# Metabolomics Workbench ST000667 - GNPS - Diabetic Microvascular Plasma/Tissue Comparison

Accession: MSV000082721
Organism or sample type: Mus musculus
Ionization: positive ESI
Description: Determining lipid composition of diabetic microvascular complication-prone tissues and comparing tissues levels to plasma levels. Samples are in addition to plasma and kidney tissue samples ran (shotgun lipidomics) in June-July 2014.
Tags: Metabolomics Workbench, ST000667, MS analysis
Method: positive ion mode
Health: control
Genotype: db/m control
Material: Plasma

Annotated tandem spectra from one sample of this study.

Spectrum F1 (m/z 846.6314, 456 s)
**STRONG (40-100%)** 846.6321 [C50H89NO7P+ precursor]
**MEDIUM (10-40%)** 184.0734 [C5H15NO4P+],661.6081
**WEAK (0-10%)** 683.6270,684.6499,787.5483,788.6661,788.6940,828.6176,843.9017
-> ether phosphatidylcholine; PC O-42:7; C50H88NO7P; [M+H]+. Only the total of carbons and double bonds is known.

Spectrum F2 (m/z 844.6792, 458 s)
**STRONG (40-100%)** 786.6066 [C44H84NO10+ (C4H10 lost)]
**MEDIUM (10-40%)** 184.0723 [C9H12O4+•],664.6199 [C46H80O2+•],682.6436,703.6063 [C41H83O8+ (C7H11NO2 lost)],785.5484
**WEAK (0-10%)** 182.1891,282.2788,646.6136,650.6051,659.5869 [C39H79O7+ (C9H15NO3 lost)],659.6217 [C40H83O6+ (C8H11NO4 lost)],661.5578,664.6547,680.4291,681.5708,682.6198,742.2801,750.5624,777.5746,835.6897,837.6553
-> Ion C48H94NO10+, likely [M+H]+ of C48H93NO10; structure open.

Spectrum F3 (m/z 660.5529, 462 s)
**STRONG (40-100%)** 339.2913 [C21H39O3+],625.5209 [C41H69O4+ (H2O + NH3 lost)],660.5540 [C41H74NO5+ precursor]
**MEDIUM (10-40%)** 287.2390 [C20H31O+],361.2739 [C23H37O3+],643.5265 [C41H71O5+ (NH3 lost)]
**WEAK (0-10%)** 95.0871,109.1008,123.1156,133.0974,135.1165,163.1429,185.1247,203.1832,269.2261 [C20H29+],313.2769,337.2721,361.2920,387.2732,551.4677 [C34H63O5+ (C7H11N lost)],625.4368
-> Fragments are those of a diacylglycerol. Mass fits DG 18:1_20:4, C41H70O5, as [M+NH4]+. Double-bond positions are not determined.

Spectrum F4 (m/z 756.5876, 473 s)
**STRONG (40-100%)** 756.5872 [C43H83NO7P+ precursor]
**MEDIUM (10-40%)** 337.2737 [C21H37O3+],420.3235 [C22H47NO4P+]
**WEAK (0-10%)** 59.0630,263.2358,317.3207,322.3438,335.3268,365.3069 [C23H41O3+],446.3419,460.2841 [C23H43NO6P+],494.3672,593.5280,593.5522 [C38H73O4+ (C5H10NO3P lost)],615.5652,738.5660
-> Ion C43H83NO7P+, likely [M+H]+ of C43H82NO7P; structure open.

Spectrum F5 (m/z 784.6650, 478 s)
**STRONG (40-100%)** 604.6025,766.6552 [C46H88NO7+ (H2O lost)],784.6613 [C46H90NO8+ precursor]
**MEDIUM (10-40%)** 264.2690 [C18H34N+],586.5919,643.5997 [C43H79O3+ (C3H11NO5 lost)]
**WEAK (0-10%)** 184.0733,252.2648,282.2808 [C18H36NO+],340.3546,574.5885,588.6002,622.6105
-> [M+H]+ of HexCer 18:1;O2/22:0, C46H89NO8; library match, given at the level the spectrum supports. Double-bond positions are not determined.

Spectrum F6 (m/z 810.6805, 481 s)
**STRONG (40-100%)** 630.6192 [C42H80NO2+ (C6H12O6 lost)],792.6702 [C48H90NO7+ (H2O lost)],810.6757 [C48H92NO8+ precursor]
**MEDIUM (10-40%)** 264.2685 [C18H34N+],612.6059,669.6185
**WEAK (0-10%)** 184.0737,252.2685 [C17H34N+],262.2550,282.2786 [C18H36NO+],600.6042,614.6177,616.1748,616.5596,648.6307,751.5914,793.6818,808.0643
-> Tentative: HexCer 18:1;O2/24:1 (C48H91NO8, [M+H]+).

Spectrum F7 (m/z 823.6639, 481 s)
**STRONG (40-100%)** 823.6625 [C46H93N2NaO6P+ precursor]
**MEDIUM (10-40%)** 640.5978,764.5904 [C43H84NNaO6P+ (C3H9N lost)]
**WEAK (0-10%)** 682.6102,821.0053
-> [M+Na]+ of SM 41:1;O2, C46H93N2O6P.

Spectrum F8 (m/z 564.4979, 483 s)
**STRONG (40-100%)** 277.1790 [C17H25O3+],519.4791 [C34H63O3+ (CH3NO lost)],547.4731 [C35H63O4+ (NH3 lost)],564.4996 [C35H66NO4+ precursor]
**MEDIUM (10-40%)** 179.1073 [C11H15O2+],193.1198,221.1185 [C13H17O3+],295.1913 [C17H27O4+],491.4070,529.4622 [C35H61O3+ (H2O + NH3 lost)]
**WEAK (0-10%)** 97.1023,123.0478,133.0927,155.1080,165.0570,191.1039,219.1395 [C14H19O2+],239.1336,249.1913,253.2277,419.3941,547.5413
-> Ion C35H66NO4+, likely [M+NH4]+ of C35H62O4; structure open.
Ranked candidates for C35H62O4 [M+NH4]+: CCCCCCCCCCCCCCCCCCOC(=O)CCc1c(O)cc(C(C)(C)C)c(O)c1C(C)(C)C (6%); CCCCCCCCCCCCCCCCCCOC(=O)CCc1cc(C(C)(C)C)c(O)c(C(C)(C)C)c1O (in silico) (5%); CCCCCCCCCCCCCCCCCCOC(=O)C(O)Cc1cc(C(C)(C)C)c(O)c(C(C)(C)C)c1 (3%); CCCCCCCCCCCCCCCCCCOC(=O)C(C)c1cc(C(C)(C)C)c(O)c(C(C)(C)C)c1O (3%); something else (83%)

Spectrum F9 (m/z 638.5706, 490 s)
**STRONG (40-100%)** 603.5339 [C39H71O4+ (H2O + NH3 lost)]
**MEDIUM (10-40%)** 337.2742 [C21H37O3+],339.2900 [C21H39O3+],341.3045 [C21H41O3+],638.5712 [C39H76NO5+ precursor]
**WEAK (0-10%)** 263.2396,265.2544,529.4559,601.6008,621.5397,621.5637
-> DG 36:2, C39H72O5, [M+NH4]+; diacylglycerol by its class-specific fragments. Sum composition; the individual chains are not resolved.

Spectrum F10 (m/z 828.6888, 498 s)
**STRONG (40-100%)** 810.6785 [C48H92NO8+ (H2O lost)],828.6826
**MEDIUM (10-40%)** 184.0741 [C9H12O4+•],630.6163 [C42H80NO2+ (C6H14O7 lost)],648.6263 [C42H82NO3+ (C6H12O6 lost)]
**WEAK (0-10%)** 195.0352,252.2697,264.2700 [C18H34N+],282.2754,548.5045,618.6176 [C41H80NO2+],632.6270,632.6483,666.6227,666.6470,769.4777,826.0320
-> Level 4: C48H93NO9 | [M+H]+.

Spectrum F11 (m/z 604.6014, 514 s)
**STRONG (40-100%)** 264.2704 [C18H34N+],604.6016 [C40H78NO2+ precursor]
**WEAK (0-10%)** 59.0629,59.0792,207.0977,226.1322,250.2507,252.2633,282.2803 [C18H36NO+],586.5692 [C40H74O2+•],586.5939 [C40H76NO+ (H2O lost)],587.5394
-> The ion is C40H78NO2+.

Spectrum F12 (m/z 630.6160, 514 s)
**STRONG (40-100%)** 630.6180 [C42H80NO2+ precursor]
**MEDIUM (10-40%)** 264.2692 [C18H34N+],282.2816
**WEAK (0-10%)** 252.2635,262.2512,570.2981,600.5980,612.5811,612.6125 [C42H78NO+ (H2O lost)]
-> The ion is C42H80NO2+. Another ion of the same compound would help confirm this.
